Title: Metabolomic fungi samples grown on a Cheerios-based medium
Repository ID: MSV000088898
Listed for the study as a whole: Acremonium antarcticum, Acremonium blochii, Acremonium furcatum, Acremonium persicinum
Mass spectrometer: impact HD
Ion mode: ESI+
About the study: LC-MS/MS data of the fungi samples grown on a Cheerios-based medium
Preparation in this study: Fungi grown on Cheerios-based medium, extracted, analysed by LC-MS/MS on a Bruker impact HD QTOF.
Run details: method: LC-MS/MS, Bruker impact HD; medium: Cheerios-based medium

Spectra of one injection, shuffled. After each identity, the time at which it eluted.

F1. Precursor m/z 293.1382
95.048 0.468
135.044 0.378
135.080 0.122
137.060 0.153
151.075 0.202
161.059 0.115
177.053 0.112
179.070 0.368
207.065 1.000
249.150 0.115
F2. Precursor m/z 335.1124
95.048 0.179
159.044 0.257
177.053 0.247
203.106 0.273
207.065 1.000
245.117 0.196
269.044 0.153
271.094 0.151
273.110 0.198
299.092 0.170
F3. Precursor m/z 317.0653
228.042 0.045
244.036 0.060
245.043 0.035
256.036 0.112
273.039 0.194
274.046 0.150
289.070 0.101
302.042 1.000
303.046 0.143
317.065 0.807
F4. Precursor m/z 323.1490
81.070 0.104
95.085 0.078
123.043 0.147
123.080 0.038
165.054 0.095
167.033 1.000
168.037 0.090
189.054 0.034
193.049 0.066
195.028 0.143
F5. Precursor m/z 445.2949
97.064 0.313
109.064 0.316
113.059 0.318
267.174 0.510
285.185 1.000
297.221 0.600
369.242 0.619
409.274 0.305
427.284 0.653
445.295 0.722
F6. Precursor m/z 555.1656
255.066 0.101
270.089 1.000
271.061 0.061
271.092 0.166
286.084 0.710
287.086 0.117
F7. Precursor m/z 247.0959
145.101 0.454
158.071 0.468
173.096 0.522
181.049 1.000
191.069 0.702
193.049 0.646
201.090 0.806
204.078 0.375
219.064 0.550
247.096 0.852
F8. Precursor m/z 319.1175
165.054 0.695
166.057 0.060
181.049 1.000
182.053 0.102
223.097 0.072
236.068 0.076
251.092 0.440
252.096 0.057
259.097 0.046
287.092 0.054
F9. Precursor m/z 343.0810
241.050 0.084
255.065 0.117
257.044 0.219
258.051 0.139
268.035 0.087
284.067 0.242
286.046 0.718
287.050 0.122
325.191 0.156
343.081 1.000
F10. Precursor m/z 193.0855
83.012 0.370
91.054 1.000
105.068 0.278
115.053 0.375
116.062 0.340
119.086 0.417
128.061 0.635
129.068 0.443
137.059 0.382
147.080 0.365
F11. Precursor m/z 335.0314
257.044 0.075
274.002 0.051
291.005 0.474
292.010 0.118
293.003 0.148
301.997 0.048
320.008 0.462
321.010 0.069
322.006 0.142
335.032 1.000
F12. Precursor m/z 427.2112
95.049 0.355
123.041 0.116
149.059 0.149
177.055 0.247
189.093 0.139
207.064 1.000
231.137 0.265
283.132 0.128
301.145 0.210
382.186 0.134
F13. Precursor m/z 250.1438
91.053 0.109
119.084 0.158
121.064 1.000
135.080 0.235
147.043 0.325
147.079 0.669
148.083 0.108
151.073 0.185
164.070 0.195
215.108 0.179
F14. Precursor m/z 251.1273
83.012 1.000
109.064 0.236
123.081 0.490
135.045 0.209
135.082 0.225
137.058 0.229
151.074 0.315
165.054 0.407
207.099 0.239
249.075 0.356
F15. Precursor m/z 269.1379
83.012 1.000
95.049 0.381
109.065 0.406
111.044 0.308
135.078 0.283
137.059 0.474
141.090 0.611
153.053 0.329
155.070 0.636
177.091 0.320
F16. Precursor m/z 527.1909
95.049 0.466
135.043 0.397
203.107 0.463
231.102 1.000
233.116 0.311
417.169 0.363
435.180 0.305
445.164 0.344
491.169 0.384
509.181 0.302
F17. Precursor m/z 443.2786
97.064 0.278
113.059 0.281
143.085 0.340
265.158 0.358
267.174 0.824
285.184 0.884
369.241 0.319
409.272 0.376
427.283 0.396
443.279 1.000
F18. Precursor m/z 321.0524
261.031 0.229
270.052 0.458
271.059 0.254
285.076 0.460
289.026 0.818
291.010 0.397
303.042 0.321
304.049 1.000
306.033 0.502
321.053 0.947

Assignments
F1 (293.1382): C16H21O5+; most likely C16H20O5 as [M+H]+. No structure assigned. Estimated probability 0.82. RT 4.05 min.
Peak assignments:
- 95.048: C6H7O+
- 135.044: C8H7O2+
- 135.080: C9H11O+
- 151.075: C9H11O2+
- 161.059: C10H9O2+
- 179.070: C10H11O3+
- 207.065: C11H11O4+ (loss of C5H10O)
F2 (335.1124): C17H19O7+; most likely C17H18O7 as [M+H]+. No structure assigned. RT 3.96 min.
Peak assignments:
- 95.048: C6H7O+
- 159.044: C10H7O2+
- 177.053: C10H9O3+
- 203.106: C13H15O2+
- 207.065: C11H11O4+
- 245.117: C15H17O3+ (loss of C2H2O4)
- 269.044: C15H9O5+ (loss of C2H10O2)
- 273.110: C16H17O4+ (loss of CH2O3)
- 299.092: C17H15O5+ (loss of 2 H2O)
F3 (317.0653): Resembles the [M+H]+ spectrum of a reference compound (COc1cc(O)c2c(O)c3c(c(O)c2c1)C(=O)C(C)=CC3=O, m/z 301.0707); the precursor differs by +O. (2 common, 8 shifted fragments) Ion C16H13O7+, neutral C16H12O7. The formula is firmer than the structure. RT 3.34 min.
Peak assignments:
- 256.036: C14H8O5+•
- 274.046: C14H10O6+•
- 289.070: C15H13O6+ (loss of CO)
- 302.042: C15H10O7+•
- 317.065: precursor
F4 (323.1490): C17H23O6+; most likely C17H22O6 as [M+H]+. No structure assigned. Class: Macrolides and analogues. Estimated probability 0.98. RT 3.52 min.
Peak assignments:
- 81.070: C6H9+
- 95.085: C7H11+
- 165.054: C9H9O3+
- 167.033: C8H7O4+
- 193.049: C10H9O4+
- 195.028: C9H7O5+
Chance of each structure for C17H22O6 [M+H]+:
- 19% COC1CCCC(C)OC(=O)Cc2cc(O)cc(O)c2C(=O)C1
- 81% other
F5 (445.2949): The ion is C27H41O5+. Estimated probability 1.00. RT 4.00 min.
Peak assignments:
- 97.064: C6H9O+
- 109.064: C7H9O+
- 113.059: C6H9O2+
- 267.174: C19H23O+
- 285.185: C19H25O2+
- 297.221: C21H29O+
- 369.242: C24H33O3+ (loss of C3H8O2)
- 409.274: C27H37O3+ (loss of 2 H2O)
- 427.284: C27H39O4+ (loss of H2O)
- 445.295: precursor
F6 (555.1656): The ion is C32H27O9+. RT 3.61 min.
Peak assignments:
- 270.089: C16H14O4+•
- 286.084: C16H14O5+•
F7 (247.0959): The ion is C14H15O4+. RT 4.13 min.
Peak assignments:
- 145.101: C11H13+
- 158.071: C11H10O+•
- 173.096: C12H13O+ (loss of C2H2O3)
- 181.049: C9H9O4+ (loss of C5H6)
- 191.069: C11H11O3+ (loss of C3H4O)
- 193.049: C10H9O4+ (loss of C4H6)
- 201.090: C13H13O2+ (loss of CH2O2)
- 219.064: C12H11O4+ (loss of C2H4)
- 247.096: precursor
F8 (319.1175): [M+H]+ of Dechlorogriseofulvin (C17H18O6); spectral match. COC1=CC(=O)CC(C)C12Oc1cc(OC)cc(OC)c1C2=O. (Organoheterocyclic compounds > Benzofurans). RT 3.76 min.
Peak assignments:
- 165.054: C9H9O3+
- 181.049: C9H9O4+
- 251.092: C13H15O5+ (loss of C4H4O)
F9 (343.0810): The ion is C18H15O7+. Estimated probability 0.99. RT 3.92 min.
Peak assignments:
- 241.050: C14H9O4+
- 257.044: C14H9O5+ (loss of C4H6O2)
- 258.051: C14H10O5+•
- 268.035: C15H8O5+•
- 284.067: C16H12O5+•
- 286.046: C15H10O6+•
- 343.081: precursor
F10 (193.0855): The ion is C11H13O3+. Class: Pyrans. Estimated probability 1.00. RT 3.61 min.
Peak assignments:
- 83.012: C4H3O2+
- 91.054: C7H7+
- 115.053: C9H7+ (loss of C2H6O3)
- 116.062: C9H8+•
- 119.086: C9H11+ (loss of C2H2O3)
- 128.061: C10H8+•
- 129.068: C10H9+ (loss of CH2O2 + H2O)
- 147.080: C10H11O+ (loss of CH2O2)
F11 (335.0314): C16H12ClO6+; most likely C16H11ClO6 as [M+H]+. No structure assigned. RT 3.46 min.
Peak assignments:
- 257.044: C14H9O5+ (loss of C2H3ClO)
- 274.002: C14H7ClO4+•
- 291.005: C14H8ClO5+ (loss of C2H4O)
- 301.997: C15H7ClO5+•
- 320.008: C15H9ClO6+•
- 335.032: precursor
F12 (427.2112): The ion is C25H31O6+. RT 4.09 min.
Peak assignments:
- 95.049: C6H7O+
- 149.059: C9H9O2+
- 207.064: C11H11O4+
- 231.137: C15H19O2+
- 283.132: C18H19O3+
F13 (250.1438): The ion is C14H20NO3+. Estimated probability 0.98. RT 3.59 min.
Peak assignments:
- 91.053: C7H7+
- 119.084: C9H11+
- 121.064: C8H9O+
- 135.080: C9H11O+
- 147.043: C9H7O2+
- 147.079: C10H11O+
- 164.070: C9H10NO2+ (loss of C5H10O)
F14 (251.1273): The ion is C14H19O4+. RT 3.39 min.
Peak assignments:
- 83.012: C4H3O2+
- 109.064: C7H9O+
- 151.074: C9H11O2+
- 165.054: C9H9O3+ (loss of C5H10O)
F15 (269.1379): C14H21O5+; most likely C14H20O5 as [M+H]+. No structure assigned. Estimated probability 0.95. RT 3.40 min.
Peak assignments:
- 83.012: C4H3O2+
- 95.049: C6H7O+
- 109.065: C7H9O+
- 111.044: C6H7O2+
- 141.090: C8H13O2+
- 153.053: C8H9O3+
- 155.070: C8H11O3+
- 177.091: C11H13O2+ (loss of C3H8O3)
F16 (527.1909): C28H31O10+; most likely C28H30O10 as [M+H]+. No structure assigned. RT 3.95 min.
Peak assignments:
- 95.049: C6H7O+
- 135.043: C8H7O2+
- 203.107: C13H15O2+
- 231.102: C14H15O3+
- 233.116: C14H17O3+
- 417.169: C26H25O5+
- 435.180: C26H27O6+ (loss of C2H4O4)
- 445.164: C27H25O6+ (loss of CH6O4)
- 491.169: C28H27O8+ (loss of 2 H2O)
F17 (443.2786): The ion is C27H39O5+. Estimated probability 0.97. RT 3.97 min.
Peak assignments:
- 97.064: C6H9O+
- 113.059: C6H9O2+
- 143.085: C11H11+
- 265.158: C19H21O+
- 267.174: C19H23O+
- 285.184: C19H25O2+
- 369.241: C24H33O3+ (loss of C3H6O2)
- 443.279: precursor
F18 (321.0524): The ion is C16H14ClO5+. RT 3.64 min.
Peak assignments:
- 261.031: C14H10ClO3+ (loss of C2H4O2)
- 271.059: C15H11O5+ (loss of CH3Cl)
- 285.076: C16H13O5+ (loss of HCl)
- 289.026: C15H10ClO4+ (loss of CH4O)
- 304.049: C16H13ClO4+•
- 321.053: precursor
